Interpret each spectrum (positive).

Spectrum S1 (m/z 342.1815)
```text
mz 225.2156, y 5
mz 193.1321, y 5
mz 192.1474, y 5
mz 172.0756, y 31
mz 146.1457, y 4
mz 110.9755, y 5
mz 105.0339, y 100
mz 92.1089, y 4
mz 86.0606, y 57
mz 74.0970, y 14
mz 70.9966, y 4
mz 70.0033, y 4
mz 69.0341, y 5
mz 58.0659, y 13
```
Formula C19H23N3O3 ([M+H]+), rings plus double bonds: 10. No structure assigned. It comes off at 511 s.
Peak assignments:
  58.0659 = C3H8N+
  69.0341 = C4H5O+
  74.0970 = C4H12N+
  86.0606 = C4H8NO+
  105.0339 = C7H5O+
  172.0756 = C11H10NO+ (loss of C8H14N2O2)

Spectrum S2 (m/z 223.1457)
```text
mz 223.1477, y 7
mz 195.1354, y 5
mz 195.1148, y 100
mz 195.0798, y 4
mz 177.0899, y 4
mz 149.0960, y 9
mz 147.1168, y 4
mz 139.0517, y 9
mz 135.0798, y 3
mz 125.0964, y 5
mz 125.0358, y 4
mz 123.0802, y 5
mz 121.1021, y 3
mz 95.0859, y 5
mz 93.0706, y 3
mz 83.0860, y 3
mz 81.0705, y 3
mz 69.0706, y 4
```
Ion C10H24O3P+, likely [M+H]+ of C10H23O3P; structure open. It comes off at 516 s.
Peak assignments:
  69.0706 = C5H9+ (loss of C5H15O3P)
  95.0859 = C7H11+ (loss of C3H13O3P)
  125.0358 = C3H10O3P+ (loss of C7H14)
  139.0517 = C4H12O3P+ (loss of C6H12)
  195.1148 = C8H20O3P+ (loss of C2H4)
  223.1477 = C10H24O3P+ (precursor)
Possible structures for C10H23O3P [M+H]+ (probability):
  ethoxy(octyl)phosphinic acid, CCCCCCCCP(=O)(O)OCC: 0.34
  other: 0.66

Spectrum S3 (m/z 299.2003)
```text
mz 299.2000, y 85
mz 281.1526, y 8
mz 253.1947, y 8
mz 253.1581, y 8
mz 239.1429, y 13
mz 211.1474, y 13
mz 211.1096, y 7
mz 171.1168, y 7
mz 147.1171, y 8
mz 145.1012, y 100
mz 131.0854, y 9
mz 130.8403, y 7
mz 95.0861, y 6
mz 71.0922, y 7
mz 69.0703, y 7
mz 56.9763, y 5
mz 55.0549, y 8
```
Composition C20H27O2+; not identified further. It comes off at 526 s.
Peak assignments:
  55.0549 = C4H7+
  69.0703 = C5H9+
  95.0861 = C7H11+
  131.0854 = C10H11+ (loss of C10H16O2)
  145.1012 = C11H13+ (loss of C9H14O2)
  147.1171 = C11H15+ (loss of C9H12O2)
  171.1168 = C13H15+ (loss of C7H12O2)
  239.1429 = C17H19O+ (loss of C3H8O)
  253.1947 = C19H25+ (loss of CH2O2)
  299.2000 = C20H27O2+ (precursor)

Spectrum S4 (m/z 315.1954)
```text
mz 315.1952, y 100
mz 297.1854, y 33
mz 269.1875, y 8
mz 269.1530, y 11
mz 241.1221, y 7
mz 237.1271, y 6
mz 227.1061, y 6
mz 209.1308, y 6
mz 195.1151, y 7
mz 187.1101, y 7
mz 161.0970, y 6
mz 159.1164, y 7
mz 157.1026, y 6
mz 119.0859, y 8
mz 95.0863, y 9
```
Composition C20H27O3+; not identified further. It comes off at 532 s.
Peak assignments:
  95.0863 = C7H11+
  119.0859 = C9H11+ (loss of C11H16O3)
  159.1164 = C12H15+ (loss of C8H12O3)
  161.0970 = C11H13O+ (loss of C9H14O2)
  227.1061 = C15H15O2+ (loss of C5H12O)
  237.1271 = C17H17O+ (loss of C3H10O2)
  241.1221 = C16H17O2+ (loss of C4H10O)
  297.1854 = C20H25O2+ (loss of H2O)
  315.1952 = C20H27O3+ (precursor)

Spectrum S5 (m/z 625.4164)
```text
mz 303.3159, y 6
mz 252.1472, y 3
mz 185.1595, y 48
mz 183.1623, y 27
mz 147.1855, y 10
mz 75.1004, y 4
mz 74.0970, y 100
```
Not annotated. It comes off at 532 s.

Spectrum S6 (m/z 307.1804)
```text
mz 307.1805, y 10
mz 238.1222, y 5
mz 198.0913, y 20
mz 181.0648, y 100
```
Composition C20H23N2O+; not identified further. It comes off at 551 s.
Peak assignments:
  181.0648 = C13H9O+ (loss of C7H14N2)
  198.0913 = C13H12NO+ (loss of C7H11N)
  238.1222 = C16H16NO+ (loss of C4H7N)
  307.1805 = C20H23N2O+ (precursor)

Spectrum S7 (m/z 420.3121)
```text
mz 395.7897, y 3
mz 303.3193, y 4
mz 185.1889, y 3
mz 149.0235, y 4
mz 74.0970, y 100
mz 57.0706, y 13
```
Composition C25H42NO4+; not identified further. It comes off at 563 s.
Peak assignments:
  57.0706 = C4H9+
  74.0970 = C4H12N+

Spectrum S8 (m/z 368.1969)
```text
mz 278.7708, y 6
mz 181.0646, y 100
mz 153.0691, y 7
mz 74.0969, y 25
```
Composition C21H26N3O3+; not identified further. It comes off at 570 s.
Peak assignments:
  74.0969 = C4H12N+
  181.0646 = C13H9O+ (loss of C8H17N3O2)

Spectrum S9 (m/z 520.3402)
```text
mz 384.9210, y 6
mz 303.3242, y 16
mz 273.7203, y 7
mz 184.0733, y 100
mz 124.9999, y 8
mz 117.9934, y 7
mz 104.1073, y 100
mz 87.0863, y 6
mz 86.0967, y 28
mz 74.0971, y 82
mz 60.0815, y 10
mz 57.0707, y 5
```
Fragments are those of a lysophosphatidylcholine. Mass fits LPC 18:2, C26H50NO7P, as [M+H]+. It comes off at 576 s.
Peak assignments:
  57.0707 = C4H9+
  60.0815 = C3H10N+
  74.0971 = C4H12N+
  86.0967 = C5H12N+
  104.1073 = C5H14NO+
  124.9999 = C2H6O4P+
  184.0733 = C5H15NO4P+

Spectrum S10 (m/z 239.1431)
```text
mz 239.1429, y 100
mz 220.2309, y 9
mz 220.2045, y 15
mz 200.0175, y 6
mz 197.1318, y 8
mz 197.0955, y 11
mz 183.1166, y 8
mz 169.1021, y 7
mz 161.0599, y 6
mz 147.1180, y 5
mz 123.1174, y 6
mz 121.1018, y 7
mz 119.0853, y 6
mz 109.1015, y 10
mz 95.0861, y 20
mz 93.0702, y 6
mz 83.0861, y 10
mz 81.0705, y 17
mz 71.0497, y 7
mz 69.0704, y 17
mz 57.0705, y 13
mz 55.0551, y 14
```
Composition C17H19O+; not identified further. It comes off at 578 s.
Peak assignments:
  55.0551 = C4H7+ (loss of C13H12O)
  57.0705 = C4H9+ (loss of C13H10O)
  69.0704 = C5H9+ (loss of C12H10O)
  71.0497 = C4H7O+ (loss of C13H12)
  81.0705 = C6H9+ (loss of C11H10O)
  83.0861 = C6H11+ (loss of C11H8O)
  93.0702 = C7H9+ (loss of C10H10O)
  95.0861 = C7H11+ (loss of C10H8O)
  109.1015 = C8H13+ (loss of C9H6O)
  119.0853 = C9H11+ (loss of C8H8O)
  121.1018 = C9H13+ (loss of C8H6O)
  123.1174 = C9H15+ (loss of C8H4O)
  147.1180 = C11H15+ (loss of C6H4O)
  169.1021 = C13H13+ (loss of C4H6O)
  183.1166 = C14H15+ (loss of C3H4O)
  197.0955 = C14H13O+ (loss of C3H6)
  239.1429 = C17H19O+ (precursor)

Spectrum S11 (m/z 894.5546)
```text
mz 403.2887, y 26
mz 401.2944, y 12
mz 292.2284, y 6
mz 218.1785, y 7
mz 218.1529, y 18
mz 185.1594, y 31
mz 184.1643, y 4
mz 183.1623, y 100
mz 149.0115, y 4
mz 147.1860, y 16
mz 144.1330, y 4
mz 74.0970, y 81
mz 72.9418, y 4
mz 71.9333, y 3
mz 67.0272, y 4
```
Unassigned. It comes off at 583 s.

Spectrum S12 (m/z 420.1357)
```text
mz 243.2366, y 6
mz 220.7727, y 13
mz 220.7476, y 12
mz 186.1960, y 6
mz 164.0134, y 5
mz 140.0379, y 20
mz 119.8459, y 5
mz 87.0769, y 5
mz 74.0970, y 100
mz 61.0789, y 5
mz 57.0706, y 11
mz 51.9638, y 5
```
Not annotated. It comes off at 587 s.

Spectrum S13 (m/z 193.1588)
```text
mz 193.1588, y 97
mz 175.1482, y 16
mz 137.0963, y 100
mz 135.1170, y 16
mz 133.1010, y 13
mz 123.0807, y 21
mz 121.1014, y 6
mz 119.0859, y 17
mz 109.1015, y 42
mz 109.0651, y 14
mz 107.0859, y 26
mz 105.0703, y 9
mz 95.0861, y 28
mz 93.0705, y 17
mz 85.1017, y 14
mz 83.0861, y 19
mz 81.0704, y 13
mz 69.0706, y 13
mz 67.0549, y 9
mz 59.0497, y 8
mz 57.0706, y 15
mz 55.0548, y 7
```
Level 3: related to the [M+H-H2O]+ ion of 2,4,7,9-Tetramethyl-5-decyne-4,7-diol, CC(C)CC(C)(O)C#CC(C)(O)CC(C)C, with -CH4 (-16.0313 Da). Ion formula C13H21O+. Treat the relationship as a lead only. It comes off at 589 s.
Peak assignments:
  55.0548 = C4H7+ (loss of C9H14O)
  57.0706 = C4H9+ (loss of C9H12O)
  59.0497 = C3H7O+ (loss of C10H14)
  67.0549 = C5H7+ (loss of C8H14O)
  69.0706 = C5H9+ (loss of C8H12O)
  81.0704 = C6H9+ (loss of C7H12O)
  83.0861 = C6H11+ (loss of C7H10O)
  85.1017 = C6H13+ (loss of C7H8O)
  93.0705 = C7H9+ (loss of C6H12O)
  95.0861 = C7H11+ (loss of C6H10O)
  105.0703 = C8H9+ (loss of C5H12O)
  107.0859 = C8H11+ (loss of C5H10O)
  109.0651 = C7H9O+ (loss of C6H12)
  109.1015 = C8H13+ (loss of C5H8O)
  119.0859 = C9H11+ (loss of C4H10O)
  121.1014 = C9H13+ (loss of C4H8O)
  123.0807 = C8H11O+ (loss of C5H10)
  133.1010 = C10H13+ (loss of C3H8O)
  135.1170 = C10H15+ (loss of C3H6O)
  137.0963 = C9H13O+ (loss of C4H8)
  175.1482 = C13H19+ (loss of H2O)
  193.1588 = C13H21O+ (precursor)

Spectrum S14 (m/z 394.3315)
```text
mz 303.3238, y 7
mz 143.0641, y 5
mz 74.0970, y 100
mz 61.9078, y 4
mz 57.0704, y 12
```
Composition C24H44NO3+; not identified further. It comes off at 593 s.
Peak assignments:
  57.0704 = C4H9+
  74.0970 = C4H12N+

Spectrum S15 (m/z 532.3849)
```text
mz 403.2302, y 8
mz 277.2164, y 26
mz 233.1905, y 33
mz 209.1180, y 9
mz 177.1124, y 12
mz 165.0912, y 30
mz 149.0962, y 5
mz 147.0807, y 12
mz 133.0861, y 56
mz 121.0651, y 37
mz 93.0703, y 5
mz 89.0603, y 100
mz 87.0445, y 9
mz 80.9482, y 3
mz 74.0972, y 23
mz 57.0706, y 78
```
Composition C28H54NO8+; not identified further. Likely class: Benzene and substituted derivatives. It comes off at 601 s.
Peak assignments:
  57.0706 = C4H9+
  87.0445 = C4H7O2+
  93.0703 = C7H9+
  121.0651 = C8H9O+
  147.0807 = C10H11O+
  149.0962 = C10H13O+
  165.0912 = C10H13O2+
  209.1180 = C12H17O3+
  233.1905 = C16H25O+
  277.2164 = C18H29O2+

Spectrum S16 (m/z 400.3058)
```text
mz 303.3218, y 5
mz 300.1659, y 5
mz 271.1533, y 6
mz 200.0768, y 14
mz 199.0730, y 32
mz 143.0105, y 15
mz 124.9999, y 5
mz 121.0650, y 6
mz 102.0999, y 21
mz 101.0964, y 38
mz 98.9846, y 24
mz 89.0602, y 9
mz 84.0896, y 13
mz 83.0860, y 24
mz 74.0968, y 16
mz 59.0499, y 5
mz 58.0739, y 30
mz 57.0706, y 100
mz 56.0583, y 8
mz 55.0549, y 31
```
Ion C22H42NO5+, likely [M+NH4]+ of C22H38O5; structure open. Likely class: Benzene and substituted derivatives. It comes off at 604 s.
Peak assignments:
  55.0549 = C4H7+
  57.0706 = C4H9+
  59.0499 = C3H7O+
  83.0860 = C6H11+
  101.0964 = C6H13O+
  121.0650 = C8H9O+
Possible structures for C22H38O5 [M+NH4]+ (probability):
  Triton X-45(n=4), CC(C)(C)CC(C)(C)c1ccc(OCCOCCOCCOCCO)cc1: 0.44
  other: 0.56

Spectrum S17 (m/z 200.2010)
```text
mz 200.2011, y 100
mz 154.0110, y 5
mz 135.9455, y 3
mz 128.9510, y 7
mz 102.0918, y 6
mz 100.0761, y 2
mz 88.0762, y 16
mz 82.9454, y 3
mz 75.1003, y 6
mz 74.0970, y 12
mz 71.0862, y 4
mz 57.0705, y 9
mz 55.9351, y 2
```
Ion C12H26NO+, likely [M+H]+ of C12H25NO; structure open. It comes off at 606 s.
Peak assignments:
  57.0705 = C4H9+ (loss of C8H17NO)
  71.0862 = C5H11+ (loss of C7H15NO)
  74.0970 = C4H12N+ (loss of C8H14O)
  88.0762 = C4H10NO+ (loss of C8H16)
  100.0761 = C5H10NO+ (loss of C7H16)
  102.0918 = C5H12NO+ (loss of C7H14)
  200.2011 = C12H26NO+ (precursor)
Possible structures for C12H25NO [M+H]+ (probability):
  Dodecanamide, CCCCCCCCCCCC(N)=O: 0.27
  4-octylmorpholine, CCCCCCCCN1CCOCC1: 0.06
  other: 0.67

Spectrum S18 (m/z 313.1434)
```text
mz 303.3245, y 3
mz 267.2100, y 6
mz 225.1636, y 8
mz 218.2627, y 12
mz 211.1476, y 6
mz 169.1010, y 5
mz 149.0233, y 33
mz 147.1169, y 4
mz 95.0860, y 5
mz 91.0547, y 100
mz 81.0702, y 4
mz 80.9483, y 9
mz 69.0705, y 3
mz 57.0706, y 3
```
Benzyl butyl phthalate, CCCCOC(=O)c1ccccc1C(=O)OCc1ccccc1 or a close isomer (C19H20O4, [M+H]+). Likely class: Benzene and substituted derivatives. It comes off at 612 s.
Peak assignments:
  91.0547 = C7H7+
  95.0860 = C7H11+
  149.0233 = C8H5O3+ (loss of C11H16O)
  169.1010 = C13H13+ (loss of C6H8O4)
  211.1476 = C16H19+ (loss of C3H2O4)
  225.1636 = C17H21+ (loss of C2O4)
Possible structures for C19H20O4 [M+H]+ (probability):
  Benzyl butyl phthalate, CCCCOC(=O)c1ccccc1C(=O)OCc1ccccc1: 0.90
  other: 0.10

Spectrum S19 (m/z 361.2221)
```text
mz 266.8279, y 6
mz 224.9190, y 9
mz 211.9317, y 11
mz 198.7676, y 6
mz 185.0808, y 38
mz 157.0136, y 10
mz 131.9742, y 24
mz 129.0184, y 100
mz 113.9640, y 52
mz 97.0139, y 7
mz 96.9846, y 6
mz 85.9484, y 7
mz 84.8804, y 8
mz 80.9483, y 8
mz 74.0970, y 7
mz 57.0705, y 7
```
Tributyl citrate, CCCCOC(=O)CC(O)(CC(=O)OCCCC)C(=O)OCCCC or a close isomer (C18H32O7, [M+H]+). Likely class: Carboxylic acids and derivatives. It comes off at 613 s.
Peak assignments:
  57.0705 = C4H9+
  97.0139 = CH5O5+
  129.0184 = C5H5O4+
  157.0136 = C6H5O5+
  185.0808 = C9H13O4+ (loss of C9H20O3)
Possible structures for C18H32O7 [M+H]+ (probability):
  Tributyl citrate, CCCCOC(=O)CC(O)(CC(=O)OCCCC)C(=O)OCCCC: 0.43
  tris(2-methylpropyl) 2-hydroxypropane-1,2,3-tricarboxylate, CC(C)COC(=O)CC(O)(CC(=O)OCC(C)C)C(=O)OCC(C)C: 0.08
  CCCCOC(=O)CC(O)(CC(=O)OCC(C)C)C(=O)OCCCC: 0.04
  other: 0.45

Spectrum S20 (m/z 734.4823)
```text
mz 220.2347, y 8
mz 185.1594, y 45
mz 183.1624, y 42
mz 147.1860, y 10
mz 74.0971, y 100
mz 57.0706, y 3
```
No annotation. It comes off at 614 s.

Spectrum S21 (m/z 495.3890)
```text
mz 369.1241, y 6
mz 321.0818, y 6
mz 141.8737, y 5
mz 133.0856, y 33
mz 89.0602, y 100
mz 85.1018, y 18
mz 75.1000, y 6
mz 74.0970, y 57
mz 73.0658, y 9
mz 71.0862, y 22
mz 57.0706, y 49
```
Ion C26H55O8+, likely [M+H]+ of C26H54O8; structure open. Likely class: Organooxygen compounds. It comes off at 629 s.
Peak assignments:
  57.0706 = C4H9+
  71.0862 = C5H11+
  73.0658 = C4H9O+
  85.1018 = C6H13+
  89.0602 = C4H9O2+
  133.0856 = C6H13O3+
Possible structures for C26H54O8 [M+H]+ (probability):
  Dodecylheptaglycol, CCCCCCCCCCCCOCCOCCOCCOCCOCCOCCOCCO: 0.48
  other: 0.52

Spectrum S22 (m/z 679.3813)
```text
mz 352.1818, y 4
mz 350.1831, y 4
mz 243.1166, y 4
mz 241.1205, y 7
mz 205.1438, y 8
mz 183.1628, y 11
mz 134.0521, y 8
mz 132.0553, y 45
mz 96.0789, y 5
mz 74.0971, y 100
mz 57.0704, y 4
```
Not annotated. It comes off at 642 s.

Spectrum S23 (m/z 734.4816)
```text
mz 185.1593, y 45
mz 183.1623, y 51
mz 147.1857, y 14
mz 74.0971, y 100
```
No confident match or formula. It comes off at 653 s.

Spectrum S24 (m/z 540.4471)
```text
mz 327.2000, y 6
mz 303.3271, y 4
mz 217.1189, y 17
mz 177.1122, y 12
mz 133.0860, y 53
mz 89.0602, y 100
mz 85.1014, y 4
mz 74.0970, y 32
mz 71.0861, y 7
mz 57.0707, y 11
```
Composition C28H62NO8+; not identified further. Likely class: Organooxygen compounds. It comes off at 655 s.
Peak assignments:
  57.0707 = C4H9+
  71.0861 = C5H11+

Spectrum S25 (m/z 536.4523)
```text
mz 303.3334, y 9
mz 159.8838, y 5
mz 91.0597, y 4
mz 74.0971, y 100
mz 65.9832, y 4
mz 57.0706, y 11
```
Composition C29H62NO7+; not identified further. This ion alone may not settle the call. It comes off at 667 s.
Peak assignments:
  57.0706 = C4H9+
  74.0971 = C4H12N+

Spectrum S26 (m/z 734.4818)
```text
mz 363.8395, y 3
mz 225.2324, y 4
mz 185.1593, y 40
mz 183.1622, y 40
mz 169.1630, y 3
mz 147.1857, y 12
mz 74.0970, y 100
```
No annotation. It comes off at 676 s.

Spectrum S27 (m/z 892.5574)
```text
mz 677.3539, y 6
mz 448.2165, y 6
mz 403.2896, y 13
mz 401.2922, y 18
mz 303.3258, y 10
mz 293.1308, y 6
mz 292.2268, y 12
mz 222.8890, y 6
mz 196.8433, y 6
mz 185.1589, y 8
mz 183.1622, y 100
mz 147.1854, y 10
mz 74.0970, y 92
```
No confident match or formula. It comes off at 679 s.

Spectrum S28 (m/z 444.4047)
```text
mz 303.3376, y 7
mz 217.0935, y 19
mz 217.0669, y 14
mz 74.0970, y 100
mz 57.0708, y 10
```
Composition C26H54NO4+; not identified further. This ion alone may not settle the call. It comes off at 685 s.
Peak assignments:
  57.0708 = C4H9+
  74.0970 = C4H12N+

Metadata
Source given for the study: environmental samples
Instrument: Q Exactive
Sample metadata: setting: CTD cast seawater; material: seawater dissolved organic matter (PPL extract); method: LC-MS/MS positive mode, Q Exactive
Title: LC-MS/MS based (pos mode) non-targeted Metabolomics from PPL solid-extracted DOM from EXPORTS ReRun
Tags: dom, EXPORTS, Marine Metabolomics
